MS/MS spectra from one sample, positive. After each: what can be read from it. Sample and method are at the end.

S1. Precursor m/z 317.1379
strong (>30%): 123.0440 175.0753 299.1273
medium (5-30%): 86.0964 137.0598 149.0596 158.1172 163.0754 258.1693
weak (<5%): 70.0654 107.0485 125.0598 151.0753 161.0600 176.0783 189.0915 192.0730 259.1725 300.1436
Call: Composition C18H21O5+; not identified further. Confidence 1.00. Observed at 152 s.
Peak formulas, by exact mass: m/z 123.0440 C7H7O2+; m/z 125.0598 C7H9O2+; m/z 137.0598 C8H9O2+; m/z 149.0596 C9H9O2+; m/z 151.0753 C9H11O2+; m/z 161.0600 C10H9O2+; m/z 163.0754 C10H11O2+; m/z 175.0753 C11H11O2+; m/z 189.0915 C12H13O2+; m/z 299.1273 C18H19O4+

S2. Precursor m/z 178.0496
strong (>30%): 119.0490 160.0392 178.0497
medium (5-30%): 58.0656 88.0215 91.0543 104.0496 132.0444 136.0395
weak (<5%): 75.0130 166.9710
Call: Composition C9H8NO3+; not identified further. Confidence 0.99. Observed at 107 s.
Peak formulas, by exact mass: m/z 91.0543 C7H7+; m/z 104.0496 C7H6N+; m/z 119.0490 C8H7O+; m/z 132.0444 C8H6NO+; m/z 136.0395 C7H6NO2+; m/z 160.0392 C9H6NO2+; m/z 178.0497 precursor

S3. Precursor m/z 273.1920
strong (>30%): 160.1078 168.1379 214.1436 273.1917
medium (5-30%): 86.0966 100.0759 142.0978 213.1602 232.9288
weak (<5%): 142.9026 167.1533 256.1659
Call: Likely formula C12H24N4O3 ([M+H]+, ion C12H25N4O3+). Confidence 0.97. Observed at 127 s.
Structure candidates for C12H24N4O3 [M+H]+, most likely first: CCC(C)C(NC(=O)CCCCNC(=N)N)C(=O)O (in silico) (18%); CC(C)CC(NC(=O)CCCCNC(=N)N)C(=O)O (in silico) (4%); not listed (78%)
Peak formulas, by exact mass: m/z 86.0966 C5H12N+; m/z 100.0759 C5H10NO+; m/z 142.0978 C6H12N3O+; m/z 160.1078 C6H14N3O2+; m/z 168.1379 C10H18NO+; m/z 213.1602 C11H21N2O2+; m/z 214.1436 C11H20NO3+; m/z 256.1659 C12H22N3O3+; m/z 273.1917 precursor

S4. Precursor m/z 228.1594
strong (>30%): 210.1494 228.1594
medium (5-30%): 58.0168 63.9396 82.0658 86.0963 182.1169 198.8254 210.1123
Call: Composition C12H22NO3+; not identified further. Confidence 0.99. Observed at 132 s.
Peak formulas, by exact mass: m/z 82.0658 C5H8N+; m/z 86.0963 C5H12N+; m/z 182.1169 C10H16NO2+; m/z 210.1494 C12H20NO2+; m/z 228.1594 precursor

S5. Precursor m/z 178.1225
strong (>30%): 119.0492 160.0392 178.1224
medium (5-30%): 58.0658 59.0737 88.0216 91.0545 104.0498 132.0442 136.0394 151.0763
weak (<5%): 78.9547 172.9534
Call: Likely formula C11H15NO ([M+H]+, ion C11H16NO+). Confidence 0.94. Observed at 113 s.
Peak formulas, by exact mass: m/z 58.0658 C3H8N+; m/z 91.0545 C7H7+; m/z 104.0498 C7H6N+; m/z 119.0492 C8H7O+; m/z 178.1224 precursor

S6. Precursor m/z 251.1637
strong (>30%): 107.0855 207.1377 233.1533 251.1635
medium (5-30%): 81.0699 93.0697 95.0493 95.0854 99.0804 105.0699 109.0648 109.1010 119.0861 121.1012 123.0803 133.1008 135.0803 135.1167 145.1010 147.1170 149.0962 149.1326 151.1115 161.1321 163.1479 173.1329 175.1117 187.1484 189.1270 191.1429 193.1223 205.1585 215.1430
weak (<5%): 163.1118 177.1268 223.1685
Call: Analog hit: Dihydroartemisinin | CC1CCC2C(C)C(O)OC3OC4(C)CCC1C32OO4 | [M+H-2H2O]+ | delta +2.0157 | +H2. Ion formula C15H23O3+. Reads as two more hydrogens (a reduced form). The link is tentative. Observed at 141 s.
Peak formulas, by exact mass: m/z 81.0699 C6H9+; m/z 93.0697 C7H9+; m/z 95.0493 C6H7O+; m/z 95.0854 C7H11+; m/z 99.0804 C6H11O+; m/z 105.0699 C8H9+; m/z 107.0855 C8H11+; m/z 109.0648 C7H9O+; m/z 109.1010 C8H13+; m/z 119.0861 C9H11+; m/z 121.1012 C9H13+; m/z 123.0803 C8H11O+; m/z 133.1008 C10H13+; m/z 135.0803 C9H11O+; m/z 135.1167 C10H15+; m/z 145.1010 C11H13+; m/z 147.1170 C11H15+; m/z 149.0962 C10H13O+; m/z 149.1326 C11H17+; m/z 151.1115 C10H15O+; m/z 161.1321 C12H17+; m/z 163.1118 C11H15O+; m/z 163.1479 C12H19+; m/z 173.1329 C13H17+; m/z 175.1117 C12H15O+; m/z 177.1268 C12H17O+; m/z 187.1484 C14H19+; m/z 189.1270 C13H17O+; m/z 191.1429 C13H19O+; m/z 193.1223 C12H17O2+; m/z 205.1585 C14H21O+; m/z 215.1430 C15H19O+; m/z 223.1685 C14H23O2+; m/z 233.1533 C15H21O2+; m/z 251.1635 precursor

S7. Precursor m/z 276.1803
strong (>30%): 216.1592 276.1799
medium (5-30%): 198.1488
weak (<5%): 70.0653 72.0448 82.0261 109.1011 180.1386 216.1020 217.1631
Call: Likely formula C13H25NO5 ([M+H]+, ion C13H26NO5+). Confidence 0.95. Observed at 135 s.
Peak formulas, by exact mass: m/z 198.1488 C11H20NO2+; m/z 216.1592 C11H22NO3+; m/z 276.1799 precursor

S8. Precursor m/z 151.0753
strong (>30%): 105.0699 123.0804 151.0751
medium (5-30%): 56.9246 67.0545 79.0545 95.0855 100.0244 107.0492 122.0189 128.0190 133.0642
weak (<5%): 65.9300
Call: Composition C9H11O2+; not identified further. Confidence 1.00. Observed at 128 s.
Peak formulas, by exact mass: m/z 67.0545 C5H7+; m/z 79.0545 C6H7+; m/z 95.0855 C7H11+; m/z 105.0699 C8H9+; m/z 107.0492 C7H7O+; m/z 123.0804 C8H11O+; m/z 133.0642 C9H9O+; m/z 151.0751 precursor

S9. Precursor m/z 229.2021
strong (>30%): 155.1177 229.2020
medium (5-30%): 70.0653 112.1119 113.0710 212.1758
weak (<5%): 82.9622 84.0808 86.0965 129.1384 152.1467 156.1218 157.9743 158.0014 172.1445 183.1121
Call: Likely formula C11H24N4O ([M+H]+, ion C11H25N4O+). Confidence 0.92. Observed at 150 s.
Structure candidates for C11H24N4O [M+H]+, most likely first: NCCCNCCCCN1CCCNC1=O (in silico) (15%); N-(3-aminopropyl)-N'-(3-isocyanatopropyl)butane-1,4-diamine, NCCCNCCCCNCCCN=C=O (3%); not listed (82%)
Peak formulas, by exact mass: m/z 70.0653 C4H8N+; m/z 112.1119 C7H14N+; m/z 113.0710 C5H9N2O+; m/z 155.1177 C8H15N2O+; m/z 212.1758 C11H22N3O+; m/z 229.2020 precursor

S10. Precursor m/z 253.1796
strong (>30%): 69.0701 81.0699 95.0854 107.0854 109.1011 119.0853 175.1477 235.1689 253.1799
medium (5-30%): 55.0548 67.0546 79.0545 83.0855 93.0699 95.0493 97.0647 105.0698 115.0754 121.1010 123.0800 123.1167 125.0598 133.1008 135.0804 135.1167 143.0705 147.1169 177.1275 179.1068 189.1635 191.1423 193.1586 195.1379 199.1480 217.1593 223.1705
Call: Likely formula C15H24O3 ([M+H]+, ion C15H25O3+). Confidence 0.73. Observed at 155 s.
Peak formulas, by exact mass: m/z 55.0548 C4H7+; m/z 67.0546 C5H7+; m/z 69.0701 C5H9+; m/z 79.0545 C6H7+; m/z 81.0699 C6H9+; m/z 83.0855 C6H11+; m/z 93.0699 C7H9+; m/z 95.0493 C6H7O+; m/z 95.0854 C7H11+; m/z 97.0647 C6H9O+; m/z 105.0698 C8H9+; m/z 107.0854 C8H11+; m/z 109.1011 C8H13+; m/z 115.0754 C6H11O2+; m/z 119.0853 C9H11+; m/z 121.1010 C9H13+; m/z 123.0800 C8H11O+; m/z 123.1167 C9H15+; m/z 125.0598 C7H9O2+; m/z 133.1008 C10H13+; m/z 135.0804 C9H11O+; m/z 135.1167 C10H15+; m/z 143.0705 C7H11O3+; m/z 147.1169 C11H15+; m/z 175.1477 C13H19+; m/z 177.1275 C12H17O+; m/z 179.1068 C11H15O2+; m/z 189.1635 C14H21+; m/z 191.1423 C13H19O+; m/z 193.1586 C13H21O+; m/z 195.1379 C12H19O2+; m/z 199.1480 C15H19+; m/z 217.1593 C15H21O+; m/z 235.1689 C15H23O2+; m/z 253.1799 precursor

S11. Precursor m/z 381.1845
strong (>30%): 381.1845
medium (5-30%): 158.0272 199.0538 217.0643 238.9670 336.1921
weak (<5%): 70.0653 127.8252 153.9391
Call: Not annotated. Observed at 139 s.

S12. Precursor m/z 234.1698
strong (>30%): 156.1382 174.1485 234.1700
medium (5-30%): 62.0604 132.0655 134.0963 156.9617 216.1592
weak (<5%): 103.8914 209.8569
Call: Likely formula C11H23NO4 ([M+H]+, ion C11H24NO4+). Confidence 0.99. Observed at 113 s.
Structure candidates for C11H23NO4 [M+H]+, most likely first: CCCCCC(O)C(CC(=O)O)NCCO (in silico) (10%); not listed (90%)
Peak formulas, by exact mass: m/z 62.0604 C2H8NO+; m/z 132.0655 C5H10NO3+; m/z 134.0963 C9H12N+; m/z 156.1382 C9H18NO+; m/z 174.1485 C9H20NO2+; m/z 216.1592 C11H22NO3+; m/z 234.1700 precursor

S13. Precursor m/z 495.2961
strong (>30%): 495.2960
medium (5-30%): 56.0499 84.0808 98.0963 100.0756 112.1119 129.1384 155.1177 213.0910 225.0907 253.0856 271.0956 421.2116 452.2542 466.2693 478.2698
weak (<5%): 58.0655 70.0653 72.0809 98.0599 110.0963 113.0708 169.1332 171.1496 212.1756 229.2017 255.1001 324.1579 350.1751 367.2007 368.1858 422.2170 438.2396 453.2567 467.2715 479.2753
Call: Likely formula C28H38N4O4 ([M+H]+, ion C28H39N4O4+). Confidence 0.99. Observed at 150 s.
Structure candidates for C28H38N4O4 [M+H]+, most likely first: O=C1CC2NCCCNCCCCN(CCCN1)C(=O)CCc1ccc(O)c(c1)Oc1ccc2cc1 (in silico) (18%); not listed (82%)
Peak formulas, by exact mass: m/z 56.0499 C3H6N+; m/z 58.0655 C3H8N+; m/z 70.0653 C4H8N+; m/z 72.0809 C4H10N+; m/z 84.0808 C5H10N+; m/z 98.0599 C5H8NO+; m/z 98.0963 C6H12N+; m/z 100.0756 C5H10NO+; m/z 110.0963 C7H12N+; m/z 112.1119 C7H14N+; m/z 113.0708 C5H9N2O+; m/z 129.1384 C7H17N2+; m/z 155.1177 C8H15N2O+; m/z 169.1332 C9H17N2O+; m/z 171.1496 C9H19N2O+; m/z 212.1756 C11H22N3O+; m/z 213.0910 C14H13O2+; m/z 225.0907 C15H13O2+; m/z 229.2017 C11H25N4O+; m/z 253.0856 C16H13O3+; m/z 271.0956 C16H15O4+; m/z 350.1751 C22H24NO3+; m/z 367.2007 C22H27N2O3+; m/z 368.1858 C22H26NO4+; m/z 421.2116 C25H29N2O4+; m/z 438.2396 C25H32N3O4+; m/z 452.2542 C26H34N3O4+; m/z 466.2693 C27H36N3O4+; m/z 478.2698 C28H36N3O4+; m/z 495.2960 precursor

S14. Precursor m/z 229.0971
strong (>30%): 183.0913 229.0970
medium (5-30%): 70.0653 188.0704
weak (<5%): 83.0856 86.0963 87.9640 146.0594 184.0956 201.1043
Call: Ion formula probably C13H13N2O2+. Confidence 0.76. Observed at 137 s.
Structure candidates for C13H12N2O2 [M+H]+, most likely first: CC1=NC(C(=O)O)Cc2c1[nH]c1ccccc21 (32%); not listed (68%)
Peak formulas, by exact mass: m/z 70.0653 C4H8N+; m/z 183.0913 C12H11N2+; m/z 188.0704 C11H10NO2+; m/z 229.0970 precursor

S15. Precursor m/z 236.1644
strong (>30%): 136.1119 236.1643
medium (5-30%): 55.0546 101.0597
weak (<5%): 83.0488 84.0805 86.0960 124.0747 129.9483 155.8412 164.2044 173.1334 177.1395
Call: Composition C14H22NO2+; not identified further. Confidence 1.00. Observed at 148 s.
Peak formulas, by exact mass: m/z 55.0546 C4H7+; m/z 83.0488 C5H7O+; m/z 101.0597 C5H9O2+; m/z 136.1119 C9H14N+; m/z 236.1643 precursor

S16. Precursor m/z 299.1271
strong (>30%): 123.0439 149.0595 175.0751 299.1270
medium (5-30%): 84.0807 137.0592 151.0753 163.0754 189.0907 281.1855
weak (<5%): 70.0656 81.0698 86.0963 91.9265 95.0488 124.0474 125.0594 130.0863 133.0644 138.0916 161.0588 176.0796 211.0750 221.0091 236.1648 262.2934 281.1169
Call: Composition C18H19O4+; not identified further. Confidence 1.00. Observed at 152 s.
Peak formulas, by exact mass: m/z 123.0439 C7H7O2+; m/z 137.0592 C8H9O2+; m/z 149.0595 C9H9O2+; m/z 151.0753 C9H11O2+; m/z 163.0754 C10H11O2+; m/z 175.0751 C11H11O2+; m/z 189.0907 C12H13O2+; m/z 299.1270 precursor

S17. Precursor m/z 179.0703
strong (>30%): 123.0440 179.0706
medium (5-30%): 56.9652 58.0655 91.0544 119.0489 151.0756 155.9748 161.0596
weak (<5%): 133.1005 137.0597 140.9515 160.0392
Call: Composition C10H11O3+; not identified further. Confidence 1.00. Observed at 133 s.
Peak formulas, by exact mass: m/z 91.0544 C7H7+; m/z 119.0489 C8H7O+; m/z 123.0440 C7H7O2+; m/z 137.0597 C8H9O2+; m/z 151.0756 C9H11O2+; m/z 161.0596 C10H9O2+; m/z 179.0706 precursor

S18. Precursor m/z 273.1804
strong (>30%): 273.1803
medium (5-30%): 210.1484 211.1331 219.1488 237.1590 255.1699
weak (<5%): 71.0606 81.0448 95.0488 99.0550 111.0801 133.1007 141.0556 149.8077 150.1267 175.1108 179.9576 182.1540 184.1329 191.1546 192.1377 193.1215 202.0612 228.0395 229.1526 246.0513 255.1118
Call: Likely formula C13H24N2O4 ([M+H]+, ion C13H25N2O4+). Confidence 0.86. Observed at 146 s.
Peak formulas, by exact mass: m/z 71.0606 C3H7N2+; m/z 81.0448 C4H5N2+; m/z 95.0488 C6H7O+; m/z 99.0550 C4H7N2O+; m/z 111.0801 C7H11O+; m/z 133.1007 C10H13+; m/z 150.1267 C10H16N+; m/z 175.1108 C12H15O+; m/z 182.1540 C11H20NO+; m/z 184.1329 C10H18NO2+; m/z 191.1546 C12H19N2+; m/z 192.1377 C12H18NO+; m/z 193.1215 C12H17O2+; m/z 210.1484 C12H20NO2+; m/z 211.1331 C12H19O3+; m/z 219.1488 C13H19N2O+; m/z 237.1590 C13H21N2O2+; m/z 255.1699 C13H23N2O3+; m/z 273.1803 precursor

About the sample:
Source: Mus musculus
Instrument: Q Exactive
Preparation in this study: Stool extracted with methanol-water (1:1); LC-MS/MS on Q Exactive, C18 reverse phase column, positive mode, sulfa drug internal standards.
Sample metadata: time: post stress; extract: methanol-water (1:1); sleep: sleep deprivation; latitude and longitude as deposited: 42.06 N, 87.67 W; strain: C57BL/6N; method: C18 reverse phase, positive mode, Q Exactive; material: stool; treatment: BBS (control)
Study: ONR Primary - Stool
